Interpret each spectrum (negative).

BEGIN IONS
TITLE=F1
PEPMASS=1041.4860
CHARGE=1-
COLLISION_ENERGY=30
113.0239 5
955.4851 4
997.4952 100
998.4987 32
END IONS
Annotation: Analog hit: 3-(4'O-Malonyl)Rha(1-2)Gal(1-2)GluA-Soyasaponenol B( NMR) | CC1OC(OC2C(OC3C(OC4CCC5(C)C(CCC6(C)C5CC=C5C7CC(C)(C)CC(O)C7(C)CCC56C)C4(C)CO)OC(C(=O)O)C(O)C3O)OC(CO)C(O)C2O)C(O)C(O)C1OC(=O)CC(=O)O | [M-H]- | delta +13.9793 | +O -H2. Likely C51H78O22, observed as [M-H]-. Suggests CH2 oxidized to a carbonyl. Treat the relationship as a lead only. Eluted at 4.3 min.
Peaks: m/z 113.0239 C5H5O3-; m/z 955.4851 C48H75O19-; m/z 997.4952 C50H77O20-

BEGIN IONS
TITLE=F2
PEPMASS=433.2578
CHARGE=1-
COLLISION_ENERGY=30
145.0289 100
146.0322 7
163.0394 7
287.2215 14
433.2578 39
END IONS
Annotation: Ion C25H37O6-, likely [M-H]- of C25H38O6; structure open. Estimated probability 0.97. Eluted at 4.3 min.
Possible structures for C25H38O6 [M-H]- (probability): 4% O=C(O)CCCCCCCC(O)CCCCCCCOC(=O)C=Cc1ccc(O)cc1 (in silico); 4% O=C(O)CCCCCCCCC(O)CCCCCCOC(=O)C=Cc1ccc(O)cc1 (in silico); 3% O=C(O)CCCCCCCCC(CCCCCCO)OC(=O)C=Cc1ccc(O)cc1 (in silico); 89% not listed
Peaks: m/z 145.0289 C9H5O2-; m/z 163.0394 C9H7O3-; m/z 287.2215 C16H31O4-; m/z 433.2578 C25H37O6- precursor

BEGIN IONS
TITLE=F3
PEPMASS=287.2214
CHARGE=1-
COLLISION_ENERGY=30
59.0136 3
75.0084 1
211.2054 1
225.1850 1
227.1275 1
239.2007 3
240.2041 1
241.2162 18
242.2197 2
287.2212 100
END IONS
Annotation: The ion is C16H31O4-. Likely class: Fatty Acyls. Estimated probability 1.00. Eluted at 4.3 min.
Peaks: m/z 59.0136 C2H3O2-; m/z 75.0084 C2H3O3-; m/z 211.2054 C14H27O-; m/z 225.1850 C14H25O2-; m/z 239.2007 C15H27O2-; m/z 241.2162 C15H29O2-; m/z 287.2212 C16H31O4- precursor

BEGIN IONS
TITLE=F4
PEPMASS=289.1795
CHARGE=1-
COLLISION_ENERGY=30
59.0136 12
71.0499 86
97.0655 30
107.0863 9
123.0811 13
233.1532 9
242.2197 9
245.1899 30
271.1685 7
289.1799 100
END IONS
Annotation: The ion is C18H25O3-. Likely class: Fatty Acyls. Estimated probability 1.00. Eluted at 4.4 min.
Peaks: m/z 59.0136 C2H3O2-; m/z 71.0499 C4H7O-; m/z 97.0655 C6H9O-; m/z 107.0863 C8H11-; m/z 123.0811 C8H11O-; m/z 233.1532 C15H21O2-; m/z 245.1899 C17H25O-; m/z 271.1685 C18H23O2-; m/z 289.1799 C18H25O3- precursor

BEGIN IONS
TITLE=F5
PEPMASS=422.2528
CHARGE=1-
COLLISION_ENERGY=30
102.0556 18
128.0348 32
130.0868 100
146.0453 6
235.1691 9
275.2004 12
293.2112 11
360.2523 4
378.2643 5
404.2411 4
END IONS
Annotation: Ion C23H36NO6-, likely [M-H]- of C23H37NO6; structure open. Likely class: Carboxylic acids and derivatives. Estimated probability 0.91. Eluted at 4.4 min.
Peaks: m/z 102.0556 C4H8NO2-; m/z 128.0348 C5H6NO3-; m/z 130.0868 C6H12NO2-; m/z 146.0453 C5H8NO4-; m/z 235.1691 C15H23O2-; m/z 275.2004 C18H27O2-; m/z 293.2112 C18H29O3-; m/z 378.2643 C22H36NO4-

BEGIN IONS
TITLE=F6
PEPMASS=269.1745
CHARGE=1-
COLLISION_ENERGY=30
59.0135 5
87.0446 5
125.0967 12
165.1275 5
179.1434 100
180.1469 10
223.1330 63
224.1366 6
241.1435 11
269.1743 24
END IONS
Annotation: Ion C15H25O4-, likely [M-H]- of C15H26O4; structure open. Estimated probability 0.99. Eluted at 4.4 min.
Peaks: m/z 59.0135 C2H3O2-; m/z 87.0446 C4H7O2-; m/z 125.0967 C8H13O-; m/z 165.1275 C11H17O-; m/z 179.1434 C12H19O-; m/z 223.1330 C13H19O3-; m/z 241.1435 C13H21O4-; m/z 269.1743 C15H25O4- precursor

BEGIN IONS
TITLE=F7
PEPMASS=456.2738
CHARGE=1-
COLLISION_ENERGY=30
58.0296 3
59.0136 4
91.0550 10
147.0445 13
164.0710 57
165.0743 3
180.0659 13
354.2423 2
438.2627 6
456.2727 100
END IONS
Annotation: Ion C27H38NO5-, likely [M-H]- of C27H39NO5; structure open. Likely class: Carboxylic acids and derivatives. Estimated probability 0.93. Eluted at 4.4 min.
Peaks: m/z 58.0296 C2H4NO-; m/z 59.0136 C2H3O2-; m/z 91.0550 C7H7-; m/z 147.0445 C9H7O2-; m/z 164.0710 C9H10NO2-; m/z 180.0659 C9H10NO3-; m/z 354.2423 C23H32NO2-; m/z 438.2627 C27H36NO4-; m/z 456.2727 C27H38NO5- precursor

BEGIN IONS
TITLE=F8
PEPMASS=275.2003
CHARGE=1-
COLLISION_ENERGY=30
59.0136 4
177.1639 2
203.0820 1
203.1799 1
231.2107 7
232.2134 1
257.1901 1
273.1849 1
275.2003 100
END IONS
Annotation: The ion is C18H27O2-. Likely class: Fatty Acyls. Estimated probability 1.00. Eluted at 4.4 min.
Peaks: m/z 59.0136 C2H3O2-; m/z 177.1639 C13H21-; m/z 203.1799 C15H23-; m/z 231.2107 C17H27-; m/z 257.1901 C18H25O-; m/z 275.2003 C18H27O2- precursor

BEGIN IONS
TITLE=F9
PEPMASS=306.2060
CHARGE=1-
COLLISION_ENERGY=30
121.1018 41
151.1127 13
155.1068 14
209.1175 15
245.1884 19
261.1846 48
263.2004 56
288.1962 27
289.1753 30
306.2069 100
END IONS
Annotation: Ion C18H28NO3-, likely [M-H]- of C18H29NO3; structure open. Estimated probability 0.83. Eluted at 4.4 min.
Peaks: m/z 121.1018 C9H13-; m/z 151.1127 C10H15O-; m/z 155.1068 C9H15O2-; m/z 209.1175 C12H17O3-; m/z 261.1846 C17H25O2-; m/z 263.2004 C17H27O2-; m/z 288.1962 C18H26NO2-; m/z 306.2069 C18H28NO3- precursor

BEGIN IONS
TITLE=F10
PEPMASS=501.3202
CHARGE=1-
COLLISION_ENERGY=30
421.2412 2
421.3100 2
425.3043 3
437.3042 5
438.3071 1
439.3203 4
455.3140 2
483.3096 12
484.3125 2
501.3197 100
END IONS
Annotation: The ion is C30H45O6-. Likely class: Prenol lipids. Estimated probability 0.99. Eluted at 4.4 min.
Peaks: m/z 421.3100 C29H41O2-; m/z 425.3043 C28H41O3-; m/z 437.3042 C29H41O3-; m/z 439.3203 C29H43O3-; m/z 455.3140 C29H43O4-; m/z 483.3096 C30H43O5-; m/z 501.3197 C30H45O6- precursor

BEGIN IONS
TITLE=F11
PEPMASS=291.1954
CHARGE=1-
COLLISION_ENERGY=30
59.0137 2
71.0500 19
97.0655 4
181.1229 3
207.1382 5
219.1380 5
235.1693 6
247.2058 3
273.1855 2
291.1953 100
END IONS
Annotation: The ion is C18H27O3-. Likely class: Fatty Acyls. Estimated probability 1.00. Eluted at 4.4 min.
Peaks: m/z 59.0137 C2H3O2-; m/z 71.0500 C4H7O-; m/z 97.0655 C6H9O-; m/z 181.1229 C11H17O2-; m/z 207.1382 C13H19O2-; m/z 219.1380 C14H19O2-; m/z 235.1693 C15H23O2-; m/z 247.2058 C17H27O-; m/z 273.1855 C18H25O2-; m/z 291.1953 C18H27O3- precursor

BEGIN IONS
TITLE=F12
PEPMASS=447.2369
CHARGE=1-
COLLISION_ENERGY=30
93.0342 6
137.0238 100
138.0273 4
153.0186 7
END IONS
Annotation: Precursor ion composition C25H35O7-; no structure assigned. Eluted at 4.5 min.
Peaks: m/z 93.0342 C6H5O-; m/z 137.0238 C7H5O3-; m/z 153.0186 C7H5O4-

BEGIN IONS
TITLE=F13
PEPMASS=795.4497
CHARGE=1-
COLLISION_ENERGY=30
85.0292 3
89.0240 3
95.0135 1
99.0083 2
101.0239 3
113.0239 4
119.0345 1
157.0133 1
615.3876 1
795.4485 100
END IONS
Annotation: The ion is C42H67O14-. Estimated probability 1.00. Eluted at 4.5 min.
Peaks: m/z 85.0292 C4H5O2-; m/z 89.0240 C3H5O3-; m/z 95.0135 C5H3O2-; m/z 99.0083 C4H3O3-; m/z 101.0239 C4H5O3-; m/z 113.0239 C5H5O3-; m/z 119.0345 C4H7O4-; m/z 157.0133 C6H5O5-; m/z 615.3876 C36H55O8-; m/z 795.4485 C42H67O14- precursor

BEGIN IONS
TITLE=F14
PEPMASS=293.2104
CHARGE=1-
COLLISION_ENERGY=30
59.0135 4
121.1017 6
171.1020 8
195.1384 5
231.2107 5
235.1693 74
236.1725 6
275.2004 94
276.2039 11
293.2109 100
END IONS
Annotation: The ion is C18H29O3-. Estimated probability 1.00. Eluted at 4.5 min.
Peaks: m/z 121.1017 C9H13-; m/z 171.1020 C9H15O3-; m/z 195.1384 C12H19O2-; m/z 231.2107 C17H27-; m/z 235.1693 C15H23O2-; m/z 275.2004 C18H27O2-; m/z 293.2109 C18H29O3- precursor

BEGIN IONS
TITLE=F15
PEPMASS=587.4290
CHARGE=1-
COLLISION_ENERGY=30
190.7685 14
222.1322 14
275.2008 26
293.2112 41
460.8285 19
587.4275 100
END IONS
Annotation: The ion is C36H59O6-. Estimated probability 0.90. Eluted at 4.5 min.
Peaks: m/z 275.2008 C18H27O2-; m/z 293.2112 C18H29O3-; m/z 587.4275 C36H59O6- precursor

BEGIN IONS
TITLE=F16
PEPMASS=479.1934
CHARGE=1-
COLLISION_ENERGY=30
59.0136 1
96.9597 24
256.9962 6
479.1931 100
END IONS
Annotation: Ion C21H35O10S-, likely [M-H]- of C21H36O10S; structure open. Estimated probability 0.76. Eluted at 4.5 min.
Peaks: m/z 96.9597 HO4S-; m/z 256.9962 C6H9O9S-; m/z 479.1931 C21H35O10S- precursor

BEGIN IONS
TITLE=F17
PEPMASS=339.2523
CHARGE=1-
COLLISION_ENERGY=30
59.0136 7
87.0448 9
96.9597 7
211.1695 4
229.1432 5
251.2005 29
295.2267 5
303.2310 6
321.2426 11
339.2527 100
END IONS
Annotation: The ion is C20H35O4-. Estimated probability 1.00. Eluted at 4.5 min.
Peaks: m/z 59.0136 C2H3O2-; m/z 87.0448 C4H7O2-; m/z 211.1695 C13H23O2-; m/z 229.1432 C12H21O4-; m/z 251.2005 C16H27O2-; m/z 295.2267 C18H31O3-; m/z 303.2310 C20H31O2-; m/z 321.2426 C20H33O3-; m/z 339.2527 C20H35O4- precursor

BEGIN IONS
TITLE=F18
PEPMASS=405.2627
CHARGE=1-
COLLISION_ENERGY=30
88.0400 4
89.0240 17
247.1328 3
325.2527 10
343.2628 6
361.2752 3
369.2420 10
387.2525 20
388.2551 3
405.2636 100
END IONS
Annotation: The ion is C24H37O5-. Estimated probability 1.00. Eluted at 4.5 min.
Peaks: m/z 89.0240 C3H5O3-; m/z 247.1328 C15H19O3-; m/z 325.2527 C23H33O-; m/z 343.2628 C23H35O2-; m/z 369.2420 C24H33O3-; m/z 387.2525 C24H35O4-; m/z 405.2636 C24H37O5- precursor

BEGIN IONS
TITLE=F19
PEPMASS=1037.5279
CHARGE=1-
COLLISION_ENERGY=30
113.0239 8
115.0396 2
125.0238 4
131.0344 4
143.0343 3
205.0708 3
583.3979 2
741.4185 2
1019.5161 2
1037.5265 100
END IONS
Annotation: Ion C53H81O20-, likely [M-H]- of C53H82O20; structure open. Likely class: Organooxygen compounds. Estimated probability 0.97. Eluted at 4.5 min.
Possible structures for C53H82O20 [M-H]- (probability): 25% 3-Rha(1-2)Ara(1-2)GluA-22-DDMP Soyasaponenol B (NMR), CC1=C(O)C(=O)CC(OC2CC(C)(C)CC3C4=CCC5C6(C)CCC(OC7OC(C(=O)O)C(O)C(O)C7OC7OCC(O)C(O)C7OC7OC(C)C(O)C(O)C7O)C(C)(CO)C6CCC5(C)C4(C)CCC23C)O1; 75% not listed
Peaks: m/z 113.0239 C5H5O3-; m/z 115.0396 C5H7O3-; m/z 125.0238 C6H5O3-; m/z 131.0344 C5H7O4-; m/z 143.0343 C6H7O4-; m/z 205.0708 C8H13O6-; m/z 583.3979 C36H55O6-; m/z 741.4185 C42H61O11-; m/z 1019.5161 C53H79O19-; m/z 1037.5265 C53H81O20- precursor

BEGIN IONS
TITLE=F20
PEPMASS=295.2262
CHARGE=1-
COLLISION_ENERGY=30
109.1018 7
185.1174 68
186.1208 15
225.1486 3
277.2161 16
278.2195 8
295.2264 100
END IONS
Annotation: The ion is C18H31O3-. Likely class: Fatty Acyls. Estimated probability 1.00. Eluted at 4.5 min.
Peaks: m/z 109.1018 C8H13-; m/z 185.1174 C10H17O3-; m/z 225.1486 C13H21O3-; m/z 277.2161 C18H29O2-; m/z 295.2264 C18H31O3- precursor

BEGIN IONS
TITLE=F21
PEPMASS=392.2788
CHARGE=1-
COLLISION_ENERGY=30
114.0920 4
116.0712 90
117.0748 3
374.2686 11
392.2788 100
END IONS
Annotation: Ion C23H38NO4-, likely [M-H]- of C23H39NO4; structure open. Likely class: Carboxylic acids and derivatives. Estimated probability 0.99. Eluted at 4.5 min.
Peaks: m/z 114.0920 C6H12NO-; m/z 116.0712 C5H10NO2-; m/z 374.2686 C23H36NO3-; m/z 392.2788 C23H38NO4- precursor

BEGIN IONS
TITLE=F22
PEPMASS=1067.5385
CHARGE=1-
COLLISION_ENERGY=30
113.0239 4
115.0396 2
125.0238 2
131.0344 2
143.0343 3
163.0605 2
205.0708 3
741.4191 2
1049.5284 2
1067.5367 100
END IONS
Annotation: The ion is C54H83O21-. Likely class: Prenol lipids. Estimated probability 0.99. Eluted at 4.5 min.
Peaks: m/z 113.0239 C5H5O3-; m/z 115.0396 C5H7O3-; m/z 125.0238 C6H5O3-; m/z 131.0344 C5H7O4-; m/z 143.0343 C6H7O4-; m/z 163.0605 C6H11O5-; m/z 205.0708 C8H13O6-; m/z 741.4191 C42H61O11-; m/z 1049.5284 C54H81O20-; m/z 1067.5367 C54H83O21- precursor

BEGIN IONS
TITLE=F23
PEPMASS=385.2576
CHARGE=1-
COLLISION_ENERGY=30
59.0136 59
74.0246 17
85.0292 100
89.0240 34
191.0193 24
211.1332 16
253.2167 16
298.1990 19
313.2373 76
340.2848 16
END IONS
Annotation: The ion is C21H37O6-. Estimated probability 0.97. Eluted at 4.6 min.
Peaks: m/z 59.0136 C2H3O2-; m/z 85.0292 C4H5O2-; m/z 89.0240 C3H5O3-; m/z 211.1332 C12H19O3-; m/z 253.2167 C16H29O2-; m/z 313.2373 C18H33O4-

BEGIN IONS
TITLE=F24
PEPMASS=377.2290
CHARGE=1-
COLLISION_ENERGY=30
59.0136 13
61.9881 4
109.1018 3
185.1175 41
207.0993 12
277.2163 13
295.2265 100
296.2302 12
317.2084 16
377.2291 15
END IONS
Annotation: Ion C20H34NaO5-, likely [M+Na-2H]- of C20H36O5; structure open. Another ion of the same compound would help confirm this. Estimated probability 0.91. Eluted at 4.6 min.
Peaks: m/z 59.0136 C2H3O2-; m/z 185.1175 C10H17O3-; m/z 207.0993 C10H16NaO3-; m/z 277.2163 C18H29O2-; m/z 295.2265 C18H31O3-; m/z 317.2084 C18H30NaO3-; m/z 377.2291 C20H34NaO5- precursor

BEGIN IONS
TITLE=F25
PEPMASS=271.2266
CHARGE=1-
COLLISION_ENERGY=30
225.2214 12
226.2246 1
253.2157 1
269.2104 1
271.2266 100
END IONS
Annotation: The ion is C16H31O3-. Likely class: Fatty Acyls. Estimated probability 1.00. Eluted at 4.6 min.
Peaks: m/z 225.2214 C15H29O-; m/z 253.2157 C16H29O2-; m/z 271.2266 C16H31O3- precursor

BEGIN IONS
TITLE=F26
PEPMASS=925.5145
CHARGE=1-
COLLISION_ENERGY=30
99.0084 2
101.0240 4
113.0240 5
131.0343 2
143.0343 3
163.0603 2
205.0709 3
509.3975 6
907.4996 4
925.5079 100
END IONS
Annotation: C48H78O17, [M-H]-: CC1OC(OC2C(OC3C(OC4CCC5(C)C(CCC6(C)C5CC=C5C7CC(C)(C)CC(O)C7(C)CCC56C)C4(C)C)OC(C(=O)O)C(O)C3O)OC(CO)C(O)C2O)C(O)C(O)C1O or an isomer (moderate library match). Class: Lipids and lipid-like molecules / Prenol lipids. Eluted at 4.6 min.
Peaks: m/z 99.0084 C4H3O3-; m/z 101.0240 C4H5O3-; m/z 113.0240 C5H5O3-; m/z 131.0343 C5H7O4-; m/z 143.0343 C6H7O4-; m/z 163.0603 C6H11O5-; m/z 205.0709 C8H13O6-; m/z 509.3975 C34H53O3-; m/z 925.5079 C48H77O17- precursor

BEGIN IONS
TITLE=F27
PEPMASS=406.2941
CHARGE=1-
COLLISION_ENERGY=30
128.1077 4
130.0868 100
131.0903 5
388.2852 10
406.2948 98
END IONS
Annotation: Ion C24H40NO4-, likely [M-H]- of C24H41NO4; structure open. Likely class: Carboxylic acids and derivatives. Estimated probability 0.98. Eluted at 4.6 min.
Peaks: m/z 128.1077 C7H14NO-; m/z 130.0868 C6H12NO2-; m/z 406.2948 C24H40NO4- precursor

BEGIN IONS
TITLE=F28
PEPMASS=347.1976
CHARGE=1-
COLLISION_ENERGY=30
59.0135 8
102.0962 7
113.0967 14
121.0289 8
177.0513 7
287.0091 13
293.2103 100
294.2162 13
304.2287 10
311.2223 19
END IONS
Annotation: Ion C18H32ClO4-, likely [M+Cl]- of C18H32O4; structure open. Estimated probability 0.94. Eluted at 4.6 min.
Peaks: m/z 59.0135 C2H3O2-; m/z 113.0967 C7H13O-; m/z 121.0289 C7H5O2-; m/z 293.2103 C18H29O3-; m/z 311.2223 C18H31O4-

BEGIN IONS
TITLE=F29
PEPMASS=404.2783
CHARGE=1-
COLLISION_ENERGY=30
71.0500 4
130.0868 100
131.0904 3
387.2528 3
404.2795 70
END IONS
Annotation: Tentative composition C24H38NO4-. Estimated probability 0.67. Eluted at 4.6 min.
Peaks: m/z 71.0500 C4H7O-; m/z 130.0868 C6H12NO2-; m/z 404.2795 C24H38NO4- precursor

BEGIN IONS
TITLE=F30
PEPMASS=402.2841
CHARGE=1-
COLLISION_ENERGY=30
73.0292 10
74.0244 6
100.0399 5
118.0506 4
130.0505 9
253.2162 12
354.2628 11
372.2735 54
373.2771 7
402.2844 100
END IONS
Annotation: Ion C21H40NO6-, likely [M-H]- of C21H41NO6; structure open. Estimated probability 0.99. Eluted at 4.6 min.
Peaks: m/z 73.0292 C3H5O2-; m/z 74.0244 C2H4NO2-; m/z 100.0399 C4H6NO2-; m/z 118.0506 C4H8NO3-; m/z 130.0505 C5H8NO3-; m/z 253.2162 C16H29O2-; m/z 354.2628 C20H36NO4-; m/z 372.2735 C20H38NO5-; m/z 402.2844 C21H40NO6- precursor

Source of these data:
Species: Medicago sativa (alfalfa silage)
MS platform: Thermo Orbitrap Exploris 120
Material: alfalfa silage
Method: negative mode
Treatment: no inoculation (water spray control)
Sample metadata: sample source: CK Silage; factor: No inoculation; chromatography: Reversed phase; Phenomenex Kinetex HILIC (50 x 2.1 mm, 2.6 μm)
Study: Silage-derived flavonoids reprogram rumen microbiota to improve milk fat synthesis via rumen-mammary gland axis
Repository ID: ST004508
